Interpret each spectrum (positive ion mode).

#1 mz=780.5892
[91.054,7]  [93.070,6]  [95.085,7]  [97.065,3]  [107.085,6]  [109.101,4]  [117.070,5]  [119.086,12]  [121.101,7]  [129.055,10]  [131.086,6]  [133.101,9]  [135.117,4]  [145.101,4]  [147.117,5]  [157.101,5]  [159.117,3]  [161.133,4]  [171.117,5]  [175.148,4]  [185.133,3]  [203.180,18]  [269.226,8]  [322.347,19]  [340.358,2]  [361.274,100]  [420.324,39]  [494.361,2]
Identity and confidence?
Composition C45H83NO7P+; not identified further. (p = 1.00). Eluted at 23.0 min.
Peak formulas, by exact mass: 361.274 C23H37O3+ | 322.347 C22H44N+ | 269.226 C20H29+ | 203.180 C15H23+ | 171.117 C13H15+ | 157.101 C12H13+ | 147.117 C11H15+ | 135.117 C10H15+ | 133.101 C10H13+ | 131.086 C10H11+ | 129.055 C6H9O3+ | 121.101 C9H13+ | 119.086 C9H11+ | 117.070 C9H9+ | 109.101 C8H13+ | 107.085 C8H11+ | 95.085 C7H11+ | 93.070 C7H9+ | 91.054 C7H7+

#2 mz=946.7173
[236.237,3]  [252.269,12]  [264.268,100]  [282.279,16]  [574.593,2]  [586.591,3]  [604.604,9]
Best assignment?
Likely formula C52H99NO13 ([M+H]+, ion C52H100NO13+). (p = 0.98). Eluted at 23.0 min.
Peak formulas, by exact mass: 604.604 C40H78NO2+ | 282.279 C18H36NO+ | 264.268 C18H34N+ | 252.269 C17H34N+

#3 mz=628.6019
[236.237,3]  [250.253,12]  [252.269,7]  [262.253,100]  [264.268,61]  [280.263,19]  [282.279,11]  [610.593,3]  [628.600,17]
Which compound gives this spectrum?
Composition C42H78NO2+; not identified further. Class: Sphingolipids. (p = 0.99). Eluted at 23.6 min.
Peak formulas, by exact mass: 628.600 C42H78NO2+ precursor | 282.279 C18H36NO+ | 280.263 C18H34NO+ | 264.268 C18H34N+ | 262.253 C18H32N+ | 252.269 C17H34N+ | 250.253 C17H32N+

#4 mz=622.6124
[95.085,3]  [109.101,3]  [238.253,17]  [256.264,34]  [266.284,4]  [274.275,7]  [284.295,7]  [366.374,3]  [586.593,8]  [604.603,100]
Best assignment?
Likely formula C40H79NO3 ([M+H]+, ion C40H80NO3+). (p = 0.99). Eluted at 23.8 min.
Peak formulas, by exact mass: 604.603 C40H78NO2+ | 586.593 C40H76NO+ | 284.295 C18H38NO+ | 274.275 C16H36NO2+ | 256.264 C16H34NO+ | 238.253 C16H32N+

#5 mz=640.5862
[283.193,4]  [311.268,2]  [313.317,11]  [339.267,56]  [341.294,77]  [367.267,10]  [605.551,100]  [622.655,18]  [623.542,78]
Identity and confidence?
Composition C39H78NO5+; not identified further. (p = 0.92). Eluted at 24.2 min.
Peak formulas, by exact mass: 605.551 C39H73O4+ | 339.267 C24H35O+

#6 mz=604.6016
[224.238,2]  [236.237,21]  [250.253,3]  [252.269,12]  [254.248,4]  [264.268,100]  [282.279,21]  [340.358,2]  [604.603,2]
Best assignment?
Cer 18:1;O2/22:0, C40H79NO3, [M+H-H2O]+; ceramide by its class-specific fragments. Double-bond positions are not determined. Eluted at 24.4 min.
Peak formulas, by exact mass: 604.603 C40H78NO2+ precursor | 282.279 C18H36NO+ | 264.268 C18H34N+ | 252.269 C17H34N+ | 236.237 C16H30N+

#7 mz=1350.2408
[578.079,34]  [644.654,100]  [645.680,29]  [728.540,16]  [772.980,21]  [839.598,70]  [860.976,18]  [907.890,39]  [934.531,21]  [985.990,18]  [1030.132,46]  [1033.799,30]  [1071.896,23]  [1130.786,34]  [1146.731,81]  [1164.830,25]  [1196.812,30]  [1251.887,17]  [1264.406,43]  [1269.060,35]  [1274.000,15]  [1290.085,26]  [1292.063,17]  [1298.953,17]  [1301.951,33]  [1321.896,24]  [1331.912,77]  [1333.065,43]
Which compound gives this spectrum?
No confident match or formula. Eluted at 24.5 min.

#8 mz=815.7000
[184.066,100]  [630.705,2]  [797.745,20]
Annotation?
Composition C47H96N2O6P+; not identified further. (p = 0.95). Eluted at 24.5 min.

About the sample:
Species: Homo sapiens
Instrument: LTQ Orbitrap Velos
Time: 24 h post infection
Treatment: Zika virus infection
Strain: Huh7 cell line
Material: cultured cells (lipid extract)
Method: positive ion mode lipidomics, LC-MS/MS
Dataset: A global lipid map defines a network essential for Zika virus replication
